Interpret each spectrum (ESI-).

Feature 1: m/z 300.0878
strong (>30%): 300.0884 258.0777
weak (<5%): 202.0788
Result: Ion C16H14NO5-, likely [M-H]- of C16H15NO5; structure open. Class: Benzene and substituted derivatives. (p = 0.99).
Peak formulas, by exact mass: 258.0777: C14H12NO4- loss of C2H2O; 300.0884: C16H14NO5- (precursor)

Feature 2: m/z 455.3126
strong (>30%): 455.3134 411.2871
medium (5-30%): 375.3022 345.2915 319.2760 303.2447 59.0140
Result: Level 4: C24H44N2O6 | [M-H]-.
Peak formulas, by exact mass: 59.0140: C2H3O2-; 303.2447: C19H31N2O-; 319.2760: C20H35N2O-; 345.2915: C22H37N2O-; 375.3022: C23H39N2O2- loss of CH4O4; 411.2871: C22H39N2O5- loss of C2H4O; 455.3134: C24H43N2O6- (precursor)

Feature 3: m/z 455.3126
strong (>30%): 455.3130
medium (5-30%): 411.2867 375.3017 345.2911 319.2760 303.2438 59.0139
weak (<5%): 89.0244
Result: Best formula C24H44N2O6 as [M-H]-; not identified further.
Peak formulas, by exact mass: 59.0139: C2H3O2-; 89.0244: C3H5O3-; 303.2438: C19H31N2O-; 319.2760: C20H35N2O-; 345.2911: C22H37N2O-; 375.3017: C23H39N2O2- loss of CH4O4; 411.2867: C22H39N2O5- loss of C2H4O; 455.3130: C24H43N2O6- (precursor)
